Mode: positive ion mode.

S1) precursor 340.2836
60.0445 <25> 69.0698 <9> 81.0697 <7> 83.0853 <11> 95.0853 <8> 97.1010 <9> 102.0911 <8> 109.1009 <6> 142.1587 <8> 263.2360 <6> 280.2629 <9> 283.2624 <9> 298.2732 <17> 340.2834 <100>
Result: Ion formula C20H38NO3+; adduct and structure open. tR 7.4 min.
Peak assignments: 60.0445 = C2H6NO+; 69.0698 = C5H9+; 81.0697 = C6H9+; 83.0853 = C6H11+; 95.0853 = C7H11+; 97.1010 = C7H13+; 102.0911 = C5H12NO+; 109.1009 = C8H13+; 142.1587 = C9H20N+; 263.2360 = C18H31O+ (loss of C2H7NO2); 280.2629 = C18H34NO+ (loss of C2H4O2); 283.2624 = C18H35O2+ (loss of C2H3NO); 298.2732 = C18H36NO2+ (loss of C2H2O); 340.2834 = C20H38NO3+ (precursor)

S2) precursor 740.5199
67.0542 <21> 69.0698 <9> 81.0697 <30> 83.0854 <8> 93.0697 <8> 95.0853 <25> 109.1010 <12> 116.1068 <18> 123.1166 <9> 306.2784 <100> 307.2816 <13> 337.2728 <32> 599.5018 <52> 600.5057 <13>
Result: Level 3: PE 36:4 | C41H74NO8P | [M+H]+. tR 7.4 min.
Peak assignments: 67.0542 = C5H7+; 69.0698 = C5H9+; 81.0697 = C6H9+; 83.0854 = C6H11+; 93.0697 = C7H9+; 95.0853 = C7H11+; 109.1010 = C8H13+; 116.1068 = C6H14NO+; 123.1166 = C9H15+; 306.2784 = C20H36NO+; 337.2728 = C21H37O3+; 599.5018 = C39H67O4+

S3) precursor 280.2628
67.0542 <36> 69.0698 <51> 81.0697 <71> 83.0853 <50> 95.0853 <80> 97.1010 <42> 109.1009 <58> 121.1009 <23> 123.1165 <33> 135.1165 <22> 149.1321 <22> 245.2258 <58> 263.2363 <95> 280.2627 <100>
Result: Ion formula C18H34NO+; adduct and structure open. Class: Fatty Acyls. tR 7.4 min.
Peak assignments: 67.0542 = C5H7+; 69.0698 = C5H9+; 81.0697 = C6H9+; 83.0853 = C6H11+; 95.0853 = C7H11+; 97.1010 = C7H13+; 109.1009 = C8H13+; 123.1165 = C9H15+; 135.1165 = C10H15+; 149.1321 = C11H17+; 245.2258 = C18H29+ (loss of H2O + NH3); 263.2363 = C18H31O+ (loss of NH3); 280.2627 = C18H34NO+ (precursor)

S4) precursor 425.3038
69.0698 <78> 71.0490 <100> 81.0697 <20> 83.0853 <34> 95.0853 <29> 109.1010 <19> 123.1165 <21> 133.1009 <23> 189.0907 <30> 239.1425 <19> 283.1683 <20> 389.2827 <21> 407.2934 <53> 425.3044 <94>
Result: Ion formula C28H41O3+; adduct and structure open. Class: Steroids and steroid derivatives. tR 7.4 min.
Peak assignments: 69.0698 = C5H9+; 71.0490 = C4H7O+; 81.0697 = C6H9+; 83.0853 = C6H11+; 95.0853 = C7H11+; 109.1010 = C8H13+; 123.1165 = C9H15+; 189.0907 = C12H13O2+; 239.1425 = C17H19O+; 283.1683 = C19H23O2+; 389.2827 = C28H37O+ (loss of 2 H2O); 407.2934 = C28H39O2+ (loss of H2O); 425.3044 = C28H41O3+ (precursor)

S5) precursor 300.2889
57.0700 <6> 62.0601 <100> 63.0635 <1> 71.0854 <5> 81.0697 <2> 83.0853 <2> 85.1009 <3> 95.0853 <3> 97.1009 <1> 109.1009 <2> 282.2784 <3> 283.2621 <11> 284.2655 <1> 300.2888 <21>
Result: Putatively Palmitoylethanolamide (C18H37NO2, [M+H]+): CCCCCCCCCCCCCCCC(=O)NCCO Branching and double-bond position are not determined by this spectrum. (Carboximidic acids and derivatives). tR 7.4 min.
Peak assignments: 57.0700 = C4H9+; 62.0601 = C2H8NO+; 71.0854 = C5H11+; 81.0697 = C6H9+; 83.0853 = C6H11+; 85.1009 = C6H13+; 95.0853 = C7H11+; 97.1009 = C7H13+; 109.1009 = C8H13+; 282.2784 = C18H36NO+ (loss of H2O); 283.2621 = C18H35O2+ (loss of NH3); 300.2888 = C18H38NO2+ (precursor)

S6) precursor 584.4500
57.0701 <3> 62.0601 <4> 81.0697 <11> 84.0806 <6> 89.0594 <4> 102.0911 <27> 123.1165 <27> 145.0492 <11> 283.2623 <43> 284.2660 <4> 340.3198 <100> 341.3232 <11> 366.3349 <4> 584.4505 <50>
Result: C33H62NO7+; most likely C33H61NO7 as [M+H]+. No structure assigned. Class: Fatty Acyls. tR 7.5 min.
Ranked candidates for C33H61NO7 [M+H]+: 0.19 CCCCCCCCCCCCCCCC(=O)OCCN1C(C)(C)CC(OC(=O)CCC(=O)OCCO)CC1(C)C (in silico); 0.81 something else
Peak assignments: 81.0697 = C6H9+; 84.0806 = C5H10N+; 102.0911 = C5H12NO+; 123.1165 = C9H15+; 145.0492 = C6H9O4+; 283.2623 = C18H35O2+; 340.3198 = C21H42NO2+; 366.3349 = C23H44NO2+; 584.4505 = C33H62NO7+ (precursor)

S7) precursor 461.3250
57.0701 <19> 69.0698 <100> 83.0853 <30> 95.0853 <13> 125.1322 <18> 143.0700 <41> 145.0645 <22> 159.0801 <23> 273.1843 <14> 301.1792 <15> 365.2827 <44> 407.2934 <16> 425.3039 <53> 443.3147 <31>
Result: Ion formula C28H45O5+; adduct and structure open. tR 7.5 min.
Peak assignments: 57.0701 = C4H9+; 69.0698 = C5H9+; 83.0853 = C6H11+; 95.0853 = C7H11+; 125.1322 = C9H17+; 143.0700 = C7H11O3+; 145.0645 = C10H9O+; 159.0801 = C11H11O+; 273.1843 = C18H25O2+; 301.1792 = C19H25O3+; 365.2827 = C26H37O+ (loss of C2H8O4); 407.2934 = C28H39O2+ (loss of 3 H2O); 425.3039 = C28H41O3+ (loss of 2 H2O); 443.3147 = C28H43O4+ (loss of H2O)

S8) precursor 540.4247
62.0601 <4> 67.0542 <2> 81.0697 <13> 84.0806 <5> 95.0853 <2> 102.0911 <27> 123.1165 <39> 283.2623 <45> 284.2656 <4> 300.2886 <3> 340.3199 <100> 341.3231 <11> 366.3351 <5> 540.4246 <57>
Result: Ion formula C31H58NO6+; adduct and structure open. Class: Fatty Acyls. tR 7.5 min.
Peak assignments: 62.0601 = C2H8NO+; 81.0697 = C6H9+; 84.0806 = C5H10N+; 102.0911 = C5H12NO+; 123.1165 = C9H15+; 283.2623 = C18H35O2+; 340.3199 = C21H42NO2+; 366.3351 = C23H44NO2+; 540.4246 = C31H58NO6+ (precursor)

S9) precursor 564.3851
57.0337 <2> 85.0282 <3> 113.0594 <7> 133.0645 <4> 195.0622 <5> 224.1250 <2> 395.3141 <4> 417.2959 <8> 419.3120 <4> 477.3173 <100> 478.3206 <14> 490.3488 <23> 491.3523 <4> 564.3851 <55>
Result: Unknown. tR 7.5 min.

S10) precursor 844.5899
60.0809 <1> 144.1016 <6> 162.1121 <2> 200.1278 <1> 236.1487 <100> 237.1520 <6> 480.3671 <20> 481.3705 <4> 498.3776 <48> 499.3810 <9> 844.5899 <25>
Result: Not annotated. tR 7.5 min.

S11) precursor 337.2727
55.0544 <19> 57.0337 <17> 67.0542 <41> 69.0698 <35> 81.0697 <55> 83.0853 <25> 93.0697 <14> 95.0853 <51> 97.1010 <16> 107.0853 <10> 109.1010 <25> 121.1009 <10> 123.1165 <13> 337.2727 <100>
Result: Ion formula C21H37O3+; adduct and structure open. tR 7.5 min.
Peak assignments: 55.0544 = C4H7+; 57.0337 = C3H5O+; 67.0542 = C5H7+; 69.0698 = C5H9+; 81.0697 = C6H9+; 83.0853 = C6H11+; 93.0697 = C7H9+; 95.0853 = C7H11+; 97.1010 = C7H13+; 107.0853 = C8H11+; 109.1010 = C8H13+; 123.1165 = C9H15+; 337.2727 = C21H37O3+ (precursor)

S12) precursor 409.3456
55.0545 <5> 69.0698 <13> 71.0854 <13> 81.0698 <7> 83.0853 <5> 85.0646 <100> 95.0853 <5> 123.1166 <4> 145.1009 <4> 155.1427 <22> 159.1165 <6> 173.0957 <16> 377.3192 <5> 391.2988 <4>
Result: Ion formula C29H45O+; adduct and structure open. Class: Steroids and steroid derivatives. tR 7.6 min.
Peak assignments: 55.0545 = C4H7+; 69.0698 = C5H9+; 71.0854 = C5H11+; 81.0698 = C6H9+; 83.0853 = C6H11+; 85.0646 = C5H9O+; 95.0853 = C7H11+; 155.1427 = C10H19O+; 159.1165 = C12H15+; 173.0957 = C12H13O+; 377.3192 = C28H41+ (loss of CH4O)

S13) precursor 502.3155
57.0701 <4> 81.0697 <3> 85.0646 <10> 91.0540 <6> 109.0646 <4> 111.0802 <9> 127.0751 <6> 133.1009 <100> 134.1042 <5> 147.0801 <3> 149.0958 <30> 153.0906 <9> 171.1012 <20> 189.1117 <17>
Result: [M+NH4]+ of C29H40O6; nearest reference CCCc1ccc(C2OC(C(O)CO)C3OC(c4ccc(CCC)cc4)OC(CCC)C3O2)cc1, or a close isomer. Belongs to Benzene and substituted derivatives. tR 7.6 min.
Peak assignments: 85.0646 = C5H9O+; 91.0540 = C7H7+; 109.0646 = C7H9O+; 147.0801 = C10H11O+; 149.0958 = C10H13O+; 153.0906 = C9H13O2+; 171.1012 = C9H15O3+; 189.1117 = C9H17O4+

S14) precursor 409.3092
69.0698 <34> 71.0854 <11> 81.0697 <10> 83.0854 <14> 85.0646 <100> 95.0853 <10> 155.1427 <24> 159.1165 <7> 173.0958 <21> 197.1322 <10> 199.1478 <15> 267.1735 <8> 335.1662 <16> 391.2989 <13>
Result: Unassigned. tR 7.6 min.

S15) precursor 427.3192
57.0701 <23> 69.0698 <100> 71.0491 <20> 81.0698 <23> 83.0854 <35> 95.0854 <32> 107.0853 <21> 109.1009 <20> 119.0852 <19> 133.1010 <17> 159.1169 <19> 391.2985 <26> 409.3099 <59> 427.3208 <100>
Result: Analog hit: Ergosterol peroxide | CC(C)C(C)C=CC(C)C1CCC2C1(C)CCC1C23C=CC2(CC(O)CCC12C)OO3 | [M+H]+ | delta -2.0157 | -H2. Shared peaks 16, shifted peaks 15. So [M+H]+ of C28H42O3. The scaffold is a hypothesis. tR 7.6 min.
Peak assignments: 57.0701 = C4H9+; 69.0698 = C5H9+; 81.0698 = C6H9+; 83.0854 = C6H11+; 95.0854 = C7H11+; 107.0853 = C8H11+; 109.1009 = C8H13+; 119.0852 = C9H11+; 159.1169 = C12H15+; 391.2985 = C28H39O+ (loss of 2 H2O); 409.3099 = C28H41O2+ (loss of H2O); 427.3208 = C28H43O3+ (precursor)

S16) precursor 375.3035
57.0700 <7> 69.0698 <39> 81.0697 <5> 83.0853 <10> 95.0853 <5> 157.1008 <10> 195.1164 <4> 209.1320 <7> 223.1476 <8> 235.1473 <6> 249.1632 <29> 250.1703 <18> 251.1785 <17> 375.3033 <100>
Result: Ion formula C28H39+; adduct and structure open. tR 7.6 min.
Peak assignments: 57.0700 = C4H9+; 69.0698 = C5H9+; 81.0697 = C6H9+; 83.0853 = C6H11+; 95.0853 = C7H11+; 157.1008 = C12H13+; 195.1164 = C15H15+; 209.1320 = C16H17+; 223.1476 = C17H19+; 235.1473 = C18H19+; 249.1632 = C19H21+; 250.1703 = C19H22+•; 251.1785 = C19H23+; 375.3033 = C28H39+ (precursor)

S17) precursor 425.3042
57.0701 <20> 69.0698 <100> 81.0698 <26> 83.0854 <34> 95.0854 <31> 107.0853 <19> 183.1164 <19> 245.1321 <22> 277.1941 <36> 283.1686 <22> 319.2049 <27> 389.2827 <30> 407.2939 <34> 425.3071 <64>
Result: No annotation. tR 7.6 min.

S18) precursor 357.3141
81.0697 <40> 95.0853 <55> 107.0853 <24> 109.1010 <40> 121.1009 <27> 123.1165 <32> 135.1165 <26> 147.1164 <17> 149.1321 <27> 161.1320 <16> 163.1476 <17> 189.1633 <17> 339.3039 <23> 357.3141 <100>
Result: Ion formula C25H41O+; adduct and structure open. tR 7.7 min.
Peak assignments: 81.0697 = C6H9+; 95.0853 = C7H11+; 107.0853 = C8H11+; 109.1010 = C8H13+; 123.1165 = C9H15+; 135.1165 = C10H15+; 147.1164 = C11H15+; 149.1321 = C11H17+; 161.1320 = C12H17+; 163.1476 = C12H19+; 189.1633 = C14H21+; 339.3039 = C25H39+ (loss of H2O); 357.3141 = C25H41O+ (precursor)

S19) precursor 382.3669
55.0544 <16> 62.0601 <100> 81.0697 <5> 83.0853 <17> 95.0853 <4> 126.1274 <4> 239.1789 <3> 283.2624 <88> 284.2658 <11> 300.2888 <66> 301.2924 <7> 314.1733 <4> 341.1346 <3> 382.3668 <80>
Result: Fragments are those of a N-acylethanolamine. Mass fits NAE 22:1, C24H47NO2, as [M+H]+. Double-bond position and branching are not determined. tR 7.7 min.
Peak assignments: 55.0544 = C4H7+; 62.0601 = C2H8NO+; 81.0697 = C6H9+; 83.0853 = C6H11+; 95.0853 = C7H11+; 126.1274 = C8H16N+; 283.2624 = C18H35O2+ (loss of C6H13N); 300.2888 = C18H38NO2+ (loss of C6H10); 382.3668 = C24H48NO2+ (precursor)

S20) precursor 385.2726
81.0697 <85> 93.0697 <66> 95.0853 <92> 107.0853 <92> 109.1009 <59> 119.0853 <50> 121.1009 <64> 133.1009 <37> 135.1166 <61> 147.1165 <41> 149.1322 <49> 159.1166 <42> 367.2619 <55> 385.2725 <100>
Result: Putatively terpestacin (C25H38O4, [M+H-H2O]+): C1=C(C)CCC=C(C)CCC(O)C(C)=CCC2C(C(C)CO)=C(O)C(=O)C2(C)C1. Belongs to Organic oxygen compounds > Organooxygen compounds. tR 7.7 min.
Peak assignments: 81.0697 = C6H9+; 93.0697 = C7H9+; 95.0853 = C7H11+; 107.0853 = C8H11+; 109.1009 = C8H13+; 119.0853 = C9H11+; 135.1166 = C10H15+; 147.1165 = C11H15+; 149.1322 = C11H17+; 159.1166 = C12H15+; 367.2619 = C25H35O2+ (loss of H2O); 385.2725 = C25H37O3+ (precursor)

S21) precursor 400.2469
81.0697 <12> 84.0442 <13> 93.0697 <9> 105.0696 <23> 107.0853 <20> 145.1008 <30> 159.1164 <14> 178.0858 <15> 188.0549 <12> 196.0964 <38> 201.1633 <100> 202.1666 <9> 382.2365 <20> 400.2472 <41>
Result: Putatively Altersetin (C24H33NO4, [M+H]+): CC=CC=CC1C=CC2CC(C)CCC2C1(C)C(O)=C1C(=O)C(C(C)O)N=C1O The spectrum does not separate it from CC=CC=CC1C=CC2CC(C)CCC2C1(C)C(=O)c1c(O)[nH]c(C(C)O)c1O. Class: Organoheterocyclic compounds / Pyrrolines. tR 7.7 min.
Peak assignments: 81.0697 = C6H9+; 84.0442 = C4H6NO+; 93.0697 = C7H9+; 105.0696 = C8H9+; 107.0853 = C8H11+; 145.1008 = C11H13+; 159.1164 = C12H15+; 178.0858 = C10H12NO2+; 196.0964 = C10H14NO3+; 201.1633 = C15H21+; 382.2365 = C24H32NO3+ (loss of H2O); 400.2472 = C24H34NO4+ (precursor)

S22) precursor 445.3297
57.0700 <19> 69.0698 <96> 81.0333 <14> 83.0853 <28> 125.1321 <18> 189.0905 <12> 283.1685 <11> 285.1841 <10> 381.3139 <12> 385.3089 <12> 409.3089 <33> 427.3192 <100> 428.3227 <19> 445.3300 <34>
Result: Ion formula C28H45O4+; adduct and structure open. tR 7.7 min.
Peak assignments: 57.0700 = C4H9+; 69.0698 = C5H9+; 81.0333 = C5H5O+; 83.0853 = C6H11+; 125.1321 = C9H17+; 189.0905 = C12H13O2+; 285.1841 = C19H25O2+; 381.3139 = C27H41O+ (loss of CH2O2 + H2O); 385.3089 = C26H41O2+ (loss of C2H4O2); 409.3089 = C28H41O2+ (loss of 2 H2O); 427.3192 = C28H43O3+ (loss of H2O); 445.3300 = C28H45O4+ (precursor)

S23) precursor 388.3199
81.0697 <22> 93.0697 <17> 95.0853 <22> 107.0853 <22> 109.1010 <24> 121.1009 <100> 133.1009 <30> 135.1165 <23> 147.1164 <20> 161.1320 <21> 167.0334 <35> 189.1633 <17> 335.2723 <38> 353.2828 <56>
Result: C25H42NO2+; most likely C25H38O2 as [M+NH4]+. No structure assigned. tR 7.7 min.
Peak assignments: 81.0697 = C6H9+; 93.0697 = C7H9+; 95.0853 = C7H11+; 107.0853 = C8H11+; 109.1010 = C8H13+; 135.1165 = C10H15+; 147.1164 = C11H15+; 161.1320 = C12H17+; 189.1633 = C14H21+; 335.2723 = C25H35+ (loss of 2 H2O + NH3); 353.2828 = C25H37O+ (loss of H2O + NH3)

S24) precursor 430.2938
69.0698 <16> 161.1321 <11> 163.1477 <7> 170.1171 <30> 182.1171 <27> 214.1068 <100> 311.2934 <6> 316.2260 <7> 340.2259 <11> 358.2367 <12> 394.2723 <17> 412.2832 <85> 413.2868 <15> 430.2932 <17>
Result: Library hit: C1C(C)CC2C=CC(C3(C)OC3C)C(C(=O)c3c(O)c(C(C)CC)n(C)c3O)C2C1C; C26H39NO4; [M+H]+. tR 7.7 min.
Peak assignments: 69.0698 = C5H9+; 161.1321 = C12H17+; 163.1477 = C12H19+; 170.1171 = C9H16NO2+ (piece *c1c(O)c(C(C)CC)n(C)c1O); 182.1171 = C10H16NO2+; 214.1068 = C10H16NO4+; 316.2260 = C20H30NO2+; 340.2259 = C22H30NO2+ (loss of C4H10O2); 358.2367 = C22H32NO3+ (piece *C1C=CC2CC(C)CC(C)C2C1C(=O)c1c(O)c(C(C)CC)n(C)c1O); 394.2723 = C26H36NO2+ (loss of 2 H2O); 412.2832 = C26H38NO3+ (loss of H2O); 430.2932 = C26H40NO4+ (precursor)

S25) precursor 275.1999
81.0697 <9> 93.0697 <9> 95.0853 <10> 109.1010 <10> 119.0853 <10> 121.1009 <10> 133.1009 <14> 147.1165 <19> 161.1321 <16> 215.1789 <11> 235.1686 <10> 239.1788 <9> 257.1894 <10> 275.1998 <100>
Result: Ion formula C18H27O2+; adduct and structure open. Class: Fatty Acyls. tR 7.8 min.
Peak assignments: 81.0697 = C6H9+; 93.0697 = C7H9+; 95.0853 = C7H11+; 109.1010 = C8H13+; 119.0853 = C9H11+; 147.1165 = C11H15+; 161.1321 = C12H17+; 215.1789 = C16H23+ (loss of C2H4O2); 235.1686 = C15H23O2+ (loss of C3H4); 239.1788 = C18H23+ (loss of 2 H2O); 257.1894 = C18H25O+ (loss of H2O); 275.1998 = C18H27O2+ (precursor)

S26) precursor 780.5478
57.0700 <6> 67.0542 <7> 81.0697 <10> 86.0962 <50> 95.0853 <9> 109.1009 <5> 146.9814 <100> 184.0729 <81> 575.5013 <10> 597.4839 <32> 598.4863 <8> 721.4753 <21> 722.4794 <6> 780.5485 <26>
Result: C42H80NNaO8P+; most likely C42H80NO8P as [M+Na]+. No structure assigned. Class: Glycerophospholipids. tR 7.8 min.
Peak assignments: 57.0700 = C4H9+; 67.0542 = C5H7+; 81.0697 = C6H9+; 86.0962 = C5H12N+; 95.0853 = C7H11+; 109.1009 = C8H13+; 146.9814 = C2H5NaO4P+; 721.4753 = C39H71NaO8P+ (loss of C3H9N); 780.5485 = C42H80NNaO8P+ (precursor)

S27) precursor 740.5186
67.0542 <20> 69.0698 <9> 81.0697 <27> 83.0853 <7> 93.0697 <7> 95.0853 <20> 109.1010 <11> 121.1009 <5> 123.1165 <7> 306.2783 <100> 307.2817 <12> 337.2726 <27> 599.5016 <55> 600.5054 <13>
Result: [M+H]+ of PE 36:4, C41H74NO8P (rule-based lipid annotation). tR 7.8 min.
Peak assignments: 67.0542 = C5H7+; 69.0698 = C5H9+; 81.0697 = C6H9+; 83.0853 = C6H11+; 93.0697 = C7H9+; 95.0853 = C7H11+; 109.1010 = C8H13+; 123.1165 = C9H15+; 306.2783 = C20H36NO+; 337.2726 = C21H37O3+; 599.5016 = C39H67O4+

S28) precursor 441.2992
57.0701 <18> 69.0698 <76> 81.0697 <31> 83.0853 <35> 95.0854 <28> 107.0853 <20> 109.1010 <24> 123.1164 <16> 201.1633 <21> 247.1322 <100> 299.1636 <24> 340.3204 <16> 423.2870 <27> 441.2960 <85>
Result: Unknown. tR 7.8 min.

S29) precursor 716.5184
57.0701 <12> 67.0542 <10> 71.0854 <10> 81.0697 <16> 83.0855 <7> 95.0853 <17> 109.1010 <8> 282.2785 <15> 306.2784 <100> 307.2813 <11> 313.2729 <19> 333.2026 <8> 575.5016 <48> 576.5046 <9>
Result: phosphatidylethanolamine; PE 34:2; C39H74NO8P; [M+H]+. tR 7.9 min.
Peak assignments: 57.0701 = C4H9+; 67.0542 = C5H7+; 71.0854 = C5H11+; 81.0697 = C6H9+; 83.0855 = C6H11+; 95.0853 = C7H11+; 109.1010 = C8H13+; 282.2785 = C18H36NO+; 306.2784 = C20H36NO+; 313.2729 = C19H37O3+; 575.5016 = C37H67O4+

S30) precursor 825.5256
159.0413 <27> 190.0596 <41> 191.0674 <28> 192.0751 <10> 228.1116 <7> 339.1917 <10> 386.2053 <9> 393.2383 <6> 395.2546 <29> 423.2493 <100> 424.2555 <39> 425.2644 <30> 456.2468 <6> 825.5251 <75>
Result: Unassigned. tR 7.9 min.

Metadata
Organism: Alternaria
Mass spectrometer: Q Exactive
Preparation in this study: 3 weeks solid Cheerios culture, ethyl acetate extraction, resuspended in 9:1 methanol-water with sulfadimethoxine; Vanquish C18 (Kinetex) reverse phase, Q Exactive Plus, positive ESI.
Material: fungal culture extract
Time: 3 weeks
Extract: ethyl acetate
Method: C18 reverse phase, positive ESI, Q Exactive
Project: Chemical and Genetic Fungal Diversity
Keywords: LCMS, ALTERNARIA
